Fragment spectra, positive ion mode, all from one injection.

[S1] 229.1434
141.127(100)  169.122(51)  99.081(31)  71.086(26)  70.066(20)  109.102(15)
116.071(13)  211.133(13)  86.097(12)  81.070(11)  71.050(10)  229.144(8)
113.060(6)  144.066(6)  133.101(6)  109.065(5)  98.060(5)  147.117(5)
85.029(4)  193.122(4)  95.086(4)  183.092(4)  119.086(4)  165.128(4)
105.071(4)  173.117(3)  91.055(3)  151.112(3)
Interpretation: Ion C12H21O4+; neutral C12H20O4, RDBE 3; structure open. RT 559 s.
Peak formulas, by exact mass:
- 229.144 = C12H21O4+ precursor
- 211.133 = C12H19O3+ loss of H2O
- 193.122 = C12H17O2+ loss of 2 H2O
- 169.122 = C10H17O2+ loss of C2H4O2
- 147.117 = C11H15+ loss of CH6O4
- 141.127 = C9H17O+ loss of C3H4O3
- 133.101 = C10H13+ loss of C2H8O4
- 113.060 = C6H9O2+
- 109.102 = C8H13+
- 109.065 = C7H9O+
- 99.081 = C6H11O+
- 85.029 = C4H5O2+
- 81.070 = C6H9+
- 71.086 = C5H11+
- 71.050 = C4H7O+

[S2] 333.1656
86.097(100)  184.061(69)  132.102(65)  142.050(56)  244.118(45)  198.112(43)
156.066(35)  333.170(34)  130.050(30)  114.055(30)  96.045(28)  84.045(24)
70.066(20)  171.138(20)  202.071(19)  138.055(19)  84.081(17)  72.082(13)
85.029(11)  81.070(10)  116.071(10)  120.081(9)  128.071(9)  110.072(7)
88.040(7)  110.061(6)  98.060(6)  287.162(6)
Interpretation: Likely formula C14H24N2O7 ([M+H]+, ion C14H25N2O7+). RT 516 s.
Peak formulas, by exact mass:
- 333.170 = C14H25N2O7+ precursor
- 244.118 = C11H18NO5+ loss of C3H7NO2
- 202.071 = C8H12NO5+
- 198.112 = C10H16NO3+
- 184.061 = C8H10NO4+
- 171.138 = C10H19O2+
- 156.066 = C7H10NO3+
- 142.050 = C6H8NO3+
- 138.055 = C7H8NO2+
- 132.102 = C6H14NO2+
- 130.050 = C5H8NO3+
- 128.071 = C6H10NO2+
- 120.081 = C8H10N+
- 116.071 = C5H10NO2+
- 114.055 = C5H8NO2+
- 110.061 = C6H8NO+
- 98.060 = C5H8NO+
- 96.045 = C5H6NO+
- 88.040 = C3H6NO2+
- 86.097 = C5H12N+
- 85.029 = C4H5O2+
- 84.081 = C5H10N+
- 84.045 = C4H6NO+
- 81.070 = C6H9+
- 72.082 = C4H10N+
- 70.066 = C4H8N+

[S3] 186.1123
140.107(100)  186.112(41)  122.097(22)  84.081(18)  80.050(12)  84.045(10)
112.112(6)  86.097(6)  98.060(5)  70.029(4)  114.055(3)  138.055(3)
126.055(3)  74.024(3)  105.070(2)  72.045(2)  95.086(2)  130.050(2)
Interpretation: Composition C9H16NO3+; not identified further. RT 570 s.
Peak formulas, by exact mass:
- 186.112 = C9H16NO3+ precursor
- 140.107 = C8H14NO+ loss of CH2O2
- 122.097 = C8H12N+ loss of CH2O2 + H2O
- 112.112 = C7H14N+ loss of C2H2O3
- 98.060 = C5H8NO+ loss of C4H8O2
- 86.097 = C5H12N+
- 84.081 = C5H10N+
- 84.045 = C4H6NO+
- 80.050 = C5H6N+

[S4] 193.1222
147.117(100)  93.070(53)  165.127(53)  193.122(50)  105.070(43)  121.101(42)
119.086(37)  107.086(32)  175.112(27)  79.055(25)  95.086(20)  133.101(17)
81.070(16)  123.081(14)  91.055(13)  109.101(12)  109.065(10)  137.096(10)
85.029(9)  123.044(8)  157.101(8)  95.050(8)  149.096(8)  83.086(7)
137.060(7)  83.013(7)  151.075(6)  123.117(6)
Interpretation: Composition C12H17O2+; not identified further. RT 568 s.
Peak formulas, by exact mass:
- 193.122 = C12H17O2+ precursor
- 175.112 = C12H15O+ loss of H2O
- 165.127 = C11H17O+ loss of CO
- 157.101 = C12H13+ loss of 2 H2O
- 151.075 = C9H11O2+ loss of C3H6
- 149.096 = C10H13O+ loss of C2H4O
- 147.117 = C11H15+ loss of CH2O2
- 137.096 = C9H13O+ loss of C3H4O
- 137.060 = C8H9O2+ loss of C4H8
- 133.101 = C10H13+ loss of C2H4O2
- 123.117 = C9H15+ loss of C3H2O2
- 123.081 = C8H11O+ loss of C4H6O
- 123.044 = C7H7O2+ loss of C5H10
- 121.101 = C9H13+ loss of C3H4O2
- 119.086 = C9H11+ loss of C3H6O2
- 109.101 = C8H13+ loss of C4H4O2
- 109.065 = C7H9O+ loss of C5H8O
- 107.086 = C8H11+ loss of C4H6O2
- 105.070 = C8H9+ loss of C4H8O2
- 95.086 = C7H11+ loss of C5H6O2
- 95.050 = C6H7O+ loss of C6H10O
- 93.070 = C7H9+
- 91.055 = C7H7+
- 85.029 = C4H5O2+
- 83.086 = C6H11+
- 83.013 = C4H3O2+
- 81.070 = C6H9+
- 79.055 = C6H7+

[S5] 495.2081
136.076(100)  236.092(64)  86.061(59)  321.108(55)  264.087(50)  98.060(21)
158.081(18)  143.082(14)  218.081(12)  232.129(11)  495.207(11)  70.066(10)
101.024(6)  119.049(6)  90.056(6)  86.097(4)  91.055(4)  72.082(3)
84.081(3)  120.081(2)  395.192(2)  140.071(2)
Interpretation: Likely formula C22H30N4O9 ([M+H]+, ion C22H31N4O9+). RT 530 s.
Peak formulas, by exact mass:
- 495.207 = C22H31N4O9+ precursor
- 321.108 = C15H17N2O6+
- 264.087 = C13H14NO5+
- 236.092 = C12H14NO4+
- 232.129 = C9H18N3O4+
- 218.081 = C12H12NO3+
- 158.081 = C7H12NO3+
- 143.082 = C6H11N2O2+
- 136.076 = C8H10NO+
- 119.049 = C8H7O+
- 101.024 = C4H5O3+
- 98.060 = C5H8NO+
- 90.056 = C3H8NO2+
- 86.097 = C5H12N+
- 86.061 = C4H8NO+
- 70.066 = C4H8N+

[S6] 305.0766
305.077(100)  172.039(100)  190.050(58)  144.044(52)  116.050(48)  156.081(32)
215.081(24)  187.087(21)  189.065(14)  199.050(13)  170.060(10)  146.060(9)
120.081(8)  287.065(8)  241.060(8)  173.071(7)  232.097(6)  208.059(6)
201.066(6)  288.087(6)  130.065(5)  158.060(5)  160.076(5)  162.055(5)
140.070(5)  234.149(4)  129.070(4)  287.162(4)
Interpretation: Likely formula C14H12N2O6 ([M+H]+, ion C14H13N2O6+). Likely class: Carboxylic acids and derivatives. RT 560 s.
Structure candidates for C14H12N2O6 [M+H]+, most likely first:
- 2-(2-oxo-1,2-dihydroquinoline-4-carboxamido)succinic acid, O=C(O)CC(NC(=O)c1cc(O)nc2ccccc12)C(=O)O (0.30)
- not listed (0.70)
Peak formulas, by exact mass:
- 305.077 = C14H13N2O6+ precursor
- 215.081 = C12H11N2O2+ loss of C2H2O4
- 201.066 = C11H9N2O2+
- 199.050 = C11H7N2O2+
- 190.050 = C10H8NO3+
- 189.065 = C10H9N2O2+
- 187.087 = C11H11N2O+
- 173.071 = C10H9N2O+
- 172.039 = C10H6NO2+
- 170.060 = C11H8NO+
- 162.055 = C9H8NO2+
- 160.076 = C10H10NO+
- 158.060 = C10H8NO+
- 156.081 = C11H10N+
- 146.060 = C9H8NO+
- 144.044 = C9H6NO+
- 130.065 = C9H8N+
- 120.081 = C8H10N+
- 116.050 = C8H6N+

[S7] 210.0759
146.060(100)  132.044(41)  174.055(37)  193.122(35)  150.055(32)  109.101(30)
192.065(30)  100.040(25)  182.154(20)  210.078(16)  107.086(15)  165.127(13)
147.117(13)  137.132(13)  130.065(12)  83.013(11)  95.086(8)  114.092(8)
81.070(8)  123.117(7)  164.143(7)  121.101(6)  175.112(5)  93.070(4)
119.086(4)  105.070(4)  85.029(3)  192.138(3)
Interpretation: Composition C10H12NO4+; not identified further. RT 569 s.
Peak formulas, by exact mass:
- 210.078 = C10H12NO4+ precursor
- 192.065 = C10H10NO3+ loss of H2O
- 174.055 = C10H8NO2+ loss of 2 H2O
- 150.055 = C8H8NO2+ loss of C2H4O2
- 146.060 = C9H8NO+ loss of CH2O2 + H2O
- 132.044 = C8H6NO+ loss of C2H6O3
- 130.065 = C9H8N+ loss of CH4O4
- 119.086 = C9H11+ loss of CHNO4
- 107.086 = C8H11+
- 100.040 = C4H6NO2+
- 95.086 = C7H11+
- 93.070 = C7H9+
- 83.013 = C4H3O2+
- 81.070 = C6H9+

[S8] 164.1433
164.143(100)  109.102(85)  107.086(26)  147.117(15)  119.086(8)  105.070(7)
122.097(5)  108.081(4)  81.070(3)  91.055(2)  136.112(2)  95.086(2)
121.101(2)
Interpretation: Composition C11H18N+; not identified further. RT 569 s.
Peak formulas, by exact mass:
- 164.143 = C11H18N+ precursor
- 147.117 = C11H15+ loss of NH3
- 122.097 = C8H12N+ loss of C3H6
- 119.086 = C9H11+ loss of C2H7N
- 109.102 = C8H13+ loss of C3H5N
- 108.081 = C7H10N+ loss of C4H8
- 107.086 = C8H11+ loss of C3H7N
- 105.070 = C8H9+ loss of C3H9N

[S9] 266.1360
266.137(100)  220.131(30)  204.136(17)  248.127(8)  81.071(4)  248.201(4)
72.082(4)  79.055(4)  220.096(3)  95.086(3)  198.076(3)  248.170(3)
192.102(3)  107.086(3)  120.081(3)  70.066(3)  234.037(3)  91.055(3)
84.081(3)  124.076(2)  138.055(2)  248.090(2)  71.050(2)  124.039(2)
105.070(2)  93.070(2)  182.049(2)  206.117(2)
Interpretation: Likely formula C12H21NO4 ([M+Na]+, ion C12H21NNaO4+). RT 552 s.
Peak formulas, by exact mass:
- 266.137 = C12H21NNaO4+ precursor
- 248.127 = C12H19NNaO3+ loss of H2O
- 220.131 = C11H19NNaO2+ loss of CH2O2
- 206.117 = C12H16NO2+ loss of H5NaO2
- 204.136 = C11H19NNaO+ loss of CH2O3
- 192.102 = C11H14NO2+ loss of CH7NaO2
- 138.055 = C7H8NO2+
- 124.076 = C7H10NO+
- 124.039 = C6H6NO2+
- 120.081 = C8H10N+
- 107.086 = C8H11+
- 105.070 = C8H9+
- 95.086 = C7H11+
- 93.070 = C7H9+
- 91.055 = C7H7+
- 84.081 = C5H10N+
- 81.071 = C6H9+
- 79.055 = C6H7+
- 72.082 = C4H10N+
- 71.050 = C4H7O+
- 70.066 = C4H8N+

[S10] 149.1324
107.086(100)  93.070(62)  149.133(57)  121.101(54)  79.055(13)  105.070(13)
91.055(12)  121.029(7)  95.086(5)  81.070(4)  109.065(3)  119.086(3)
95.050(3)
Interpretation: Composition C11H17+; not identified further. RT 576 s.
Peak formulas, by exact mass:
- 149.133 = C11H17+ precursor
- 121.101 = C9H13+ loss of C2H4
- 107.086 = C8H11+ loss of C3H6
- 105.070 = C8H9+ loss of C3H8
- 95.086 = C7H11+ loss of C4H6
- 93.070 = C7H9+ loss of C4H8
- 91.055 = C7H7+ loss of C4H10
- 79.055 = C6H7+ loss of C5H10

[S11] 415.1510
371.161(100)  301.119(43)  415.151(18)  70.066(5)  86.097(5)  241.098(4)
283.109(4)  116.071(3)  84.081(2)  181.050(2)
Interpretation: No confident match or formula. RT 540 s.

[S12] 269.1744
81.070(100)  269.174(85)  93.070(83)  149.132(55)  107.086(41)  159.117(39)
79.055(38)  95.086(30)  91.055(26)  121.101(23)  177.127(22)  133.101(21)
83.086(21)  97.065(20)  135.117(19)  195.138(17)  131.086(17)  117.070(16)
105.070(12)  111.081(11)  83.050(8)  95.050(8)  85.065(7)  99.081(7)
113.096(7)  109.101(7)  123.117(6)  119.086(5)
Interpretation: Composition C15H25O4+; not identified further. RT 573 s.
Peak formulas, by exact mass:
- 269.174 = C15H25O4+ precursor
- 195.138 = C12H19O2+ loss of C3H6O2
- 177.127 = C12H17O+ loss of C3H8O3
- 159.117 = C12H15+
- 149.132 = C11H17+
- 135.117 = C10H15+
- 133.101 = C10H13+
- 131.086 = C10H11+
- 123.117 = C9H15+
- 121.101 = C9H13+
- 119.086 = C9H11+
- 117.070 = C9H9+
- 113.096 = C7H13O+
- 111.081 = C7H11O+
- 109.101 = C8H13+
- 107.086 = C8H11+
- 105.070 = C8H9+
- 99.081 = C6H11O+
- 97.065 = C6H9O+
- 95.086 = C7H11+
- 95.050 = C6H7O+
- 93.070 = C7H9+
- 91.055 = C7H7+
- 85.065 = C5H9O+
- 83.086 = C6H11+
- 83.050 = C5H7O+
- 81.070 = C6H9+
- 79.055 = C6H7+

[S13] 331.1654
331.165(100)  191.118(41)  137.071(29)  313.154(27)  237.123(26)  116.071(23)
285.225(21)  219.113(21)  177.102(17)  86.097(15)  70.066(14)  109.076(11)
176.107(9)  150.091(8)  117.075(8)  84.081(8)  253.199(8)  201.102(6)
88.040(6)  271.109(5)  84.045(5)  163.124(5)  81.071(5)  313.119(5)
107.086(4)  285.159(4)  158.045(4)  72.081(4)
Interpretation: Likely formula C18H22N2O4 ([M+H]+, ion C18H23N2O4+). RT 545 s.
Peak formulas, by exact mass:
- 331.165 = C18H23N2O4+ precursor
- 313.154 = C18H21N2O3+ loss of H2O
- 237.123 = C12H17N2O3+ loss of C6H6O
- 219.113 = C12H15N2O2+
- 201.102 = C12H13N2O+
- 191.118 = C11H15N2O+
- 177.102 = C10H13N2O+
- 176.107 = C11H14NO+
- 163.124 = C10H15N2+
- 158.045 = C6H8NO4+
- 150.091 = C9H12NO+
- 137.071 = C7H9N2O+
- 116.071 = C5H10NO2+
- 109.076 = C6H9N2+
- 107.086 = C8H11+
- 88.040 = C3H6NO2+
- 86.097 = C5H12N+
- 84.081 = C5H10N+
- 84.045 = C4H6NO+
- 81.071 = C6H9+
- 72.081 = C4H10N+
- 70.066 = C4H8N+

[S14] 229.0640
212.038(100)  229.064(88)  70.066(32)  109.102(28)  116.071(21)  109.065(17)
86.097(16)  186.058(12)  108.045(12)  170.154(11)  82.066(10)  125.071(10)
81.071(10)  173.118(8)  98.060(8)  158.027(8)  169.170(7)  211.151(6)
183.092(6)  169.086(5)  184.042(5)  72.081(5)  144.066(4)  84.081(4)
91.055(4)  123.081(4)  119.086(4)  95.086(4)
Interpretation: Composition C9H13N2O3S+; not identified further. RT 553 s.
Peak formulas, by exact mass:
- 229.064 = C9H13N2O3S+ precursor
- 212.038 = C9H10NO3S+ loss of NH3
- 186.058 = C8H12NO2S+ loss of HNCO
- 184.042 = C8H10NO2S+ loss of CH3NO
- 169.086 = C9H13O3+ loss of N2S
- 158.027 = C6H8NO2S+ loss of C3H5NO
- 144.066 = C6H10NO3+ loss of C3H3NS
- 125.071 = C6H9N2O+
- 116.071 = C5H10NO2+
- 109.102 = C8H13+
- 109.065 = C7H9O+
- 108.045 = C6H6NO+
- 98.060 = C5H8NO+
- 84.081 = C5H10N+
- 82.066 = C5H8N+
- 81.071 = C6H9+
- 72.081 = C4H10N+
- 70.066 = C4H8N+

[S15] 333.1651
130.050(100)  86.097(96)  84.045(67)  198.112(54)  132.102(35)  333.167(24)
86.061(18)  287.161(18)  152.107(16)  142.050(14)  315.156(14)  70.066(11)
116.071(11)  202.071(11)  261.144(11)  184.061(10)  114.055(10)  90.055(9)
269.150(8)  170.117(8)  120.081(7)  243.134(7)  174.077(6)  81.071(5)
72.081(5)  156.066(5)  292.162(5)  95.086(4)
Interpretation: Likely formula C14H24N2O7 ([M+H]+, ion C14H25N2O7+). RT 578 s.
Peak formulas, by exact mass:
- 333.167 = C14H25N2O7+ precursor
- 315.156 = C14H23N2O6+ loss of H2O
- 287.161 = C13H23N2O5+ loss of CH2O2
- 269.150 = C13H21N2O4+ loss of CH2O2 + H2O
- 261.144 = C11H21N2O5+ loss of C3H4O2
- 243.134 = C11H19N2O4+ loss of C3H6O3
- 202.071 = C8H12NO5+
- 198.112 = C10H16NO3+
- 184.061 = C8H10NO4+
- 174.077 = C7H12NO4+
- 170.117 = C9H16NO2+
- 156.066 = C7H10NO3+
- 152.107 = C9H14NO+
- 142.050 = C6H8NO3+
- 132.102 = C6H14NO2+
- 130.050 = C5H8NO3+
- 120.081 = C8H10N+
- 116.071 = C5H10NO2+
- 114.055 = C5H8NO2+
- 95.086 = C7H11+
- 90.055 = C3H8NO2+
- 86.097 = C5H12N+
- 86.061 = C4H8NO+
- 84.045 = C4H6NO+
- 81.071 = C6H9+
- 72.081 = C4H10N+
- 70.066 = C4H8N+

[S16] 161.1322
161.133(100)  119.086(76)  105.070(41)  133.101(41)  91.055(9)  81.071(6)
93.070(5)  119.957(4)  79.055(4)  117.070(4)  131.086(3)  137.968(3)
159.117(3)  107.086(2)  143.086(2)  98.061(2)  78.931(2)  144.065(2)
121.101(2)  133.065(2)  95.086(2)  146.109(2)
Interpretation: Composition C12H17+; not identified further. RT 572 s.
Peak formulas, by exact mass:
- 161.133 = C12H17+ precursor
- 133.101 = C10H13+ loss of C2H4
- 131.086 = C10H11+ loss of C2H6
- 119.086 = C9H11+ loss of C3H6
- 117.070 = C9H9+ loss of C3H8
- 105.070 = C8H9+ loss of C4H8
- 93.070 = C7H9+ loss of C5H8
- 91.055 = C7H7+ loss of C5H10
- 81.071 = C6H9+ loss of C6H8
- 79.055 = C6H7+ loss of C6H10

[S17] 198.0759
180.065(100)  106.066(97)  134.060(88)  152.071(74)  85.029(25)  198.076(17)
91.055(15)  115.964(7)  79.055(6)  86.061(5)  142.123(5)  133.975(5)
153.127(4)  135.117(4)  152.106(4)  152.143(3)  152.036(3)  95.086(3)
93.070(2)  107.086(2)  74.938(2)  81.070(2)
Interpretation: Likely formula C9H11NO4 ([M+H]+, ion C9H12NO4+). RT 557 s.
Structure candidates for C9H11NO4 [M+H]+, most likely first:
- 2-pyrrol-1-ylpentanedioic acid, O=C(O)CCC(C(=O)O)n1cccc1 (0.26)
- not listed (0.74)
Peak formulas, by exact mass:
- 198.076 = C9H12NO4+ precursor
- 180.065 = C9H10NO3+ loss of H2O
- 152.071 = C8H10NO2+ loss of CH2O2
- 134.060 = C8H8NO+ loss of CH2O2 + H2O
- 106.066 = C7H8N+ loss of C2H4O4
- 91.055 = C7H7+
- 86.061 = C4H8NO+
- 85.029 = C4H5O2+
- 79.055 = C6H7+

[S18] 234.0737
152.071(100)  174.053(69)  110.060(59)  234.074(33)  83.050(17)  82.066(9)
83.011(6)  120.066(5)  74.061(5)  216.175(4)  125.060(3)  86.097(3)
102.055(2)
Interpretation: Likely formula C10H13NO4 ([M+Na]+, ion C10H13NNaO4+). RT 519 s.
Peak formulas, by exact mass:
- 234.074 = C10H13NNaO4+ precursor
- 174.053 = C8H9NNaO2+ loss of C2H4O2
- 152.071 = C8H10NO2+ loss of C2H3NaO2
- 120.066 = C4H10NO3+
- 110.060 = C6H8NO+
- 83.050 = C5H7O+
- 83.011 = C2H4NaO2+
- 82.066 = C5H8N+
- 74.061 = C3H8NO+

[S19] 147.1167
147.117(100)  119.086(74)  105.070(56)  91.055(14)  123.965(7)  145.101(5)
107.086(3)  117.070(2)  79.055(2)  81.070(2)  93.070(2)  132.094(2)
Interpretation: Composition C11H15+; not identified further. RT 568 s.
Peak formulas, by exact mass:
- 147.117 = C11H15+ precursor
- 119.086 = C9H11+ loss of C2H4
- 105.070 = C8H9+ loss of C3H6
- 91.055 = C7H7+ loss of C4H8

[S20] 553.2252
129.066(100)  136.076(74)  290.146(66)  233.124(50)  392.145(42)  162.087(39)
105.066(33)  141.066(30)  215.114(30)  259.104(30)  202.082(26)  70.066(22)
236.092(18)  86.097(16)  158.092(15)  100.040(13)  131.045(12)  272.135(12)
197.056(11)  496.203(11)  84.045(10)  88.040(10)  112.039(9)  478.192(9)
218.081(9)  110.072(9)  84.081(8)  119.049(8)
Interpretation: Likely formula C23H32N6O10 ([M+H]+, ion C23H33N6O10+). RT 519 s.
Peak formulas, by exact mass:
- 392.145 = C18H22N3O7+
- 290.146 = C10H20N5O5+
- 236.092 = C12H14NO4+
- 233.124 = C8H17N4O4+
- 218.081 = C12H12NO3+
- 215.114 = C8H15N4O3+
- 202.082 = C7H12N3O4+
- 197.056 = C8H9N2O4+
- 162.087 = C5H12N3O3+
- 158.092 = C6H12N3O2+
- 141.066 = C6H9N2O2+
- 136.076 = C8H10NO+
- 131.045 = C4H7N2O3+
- 129.066 = C5H9N2O2+
- 119.049 = C8H7O+
- 112.039 = C5H6NO2+
- 110.072 = C5H8N3+
- 105.066 = C3H9N2O2+
- 100.040 = C4H6NO2+
- 88.040 = C3H6NO2+
- 86.097 = C5H12N+
- 84.081 = C5H10N+
- 84.045 = C4H6NO+
- 70.066 = C4H8N+

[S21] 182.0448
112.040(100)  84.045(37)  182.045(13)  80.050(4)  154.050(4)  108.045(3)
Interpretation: Composition C8H8NO4+; not identified further. RT 542 s.
Peak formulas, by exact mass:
- 182.045 = C8H8NO4+ precursor
- 112.040 = C5H6NO2+ loss of C3H2O2
- 84.045 = C4H6NO+ loss of C4H2O3
- 80.050 = C5H6N+

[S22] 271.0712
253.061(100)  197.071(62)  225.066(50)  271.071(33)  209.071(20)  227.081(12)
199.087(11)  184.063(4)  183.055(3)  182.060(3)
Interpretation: Likely formula C14H10N2O4 ([M+H]+, ion C14H11N2O4+). RT 555 s.
Peak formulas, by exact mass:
- 271.071 = C14H11N2O4+ precursor
- 253.061 = C14H9N2O3+ loss of H2O
- 227.081 = C13H11N2O2+ loss of CO2
- 225.066 = C13H9N2O2+ loss of CH2O2
- 209.071 = C13H9N2O+ loss of CH2O3
- 199.087 = C12H11N2O+ loss of C2O3
- 197.071 = C12H9N2O+ loss of C2H2O3

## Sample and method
Organism or sample type: Streptomyces clavuligerus
Instrument: Q Exactive
Extract: methanol
Genotype: nocE overexpression
Study: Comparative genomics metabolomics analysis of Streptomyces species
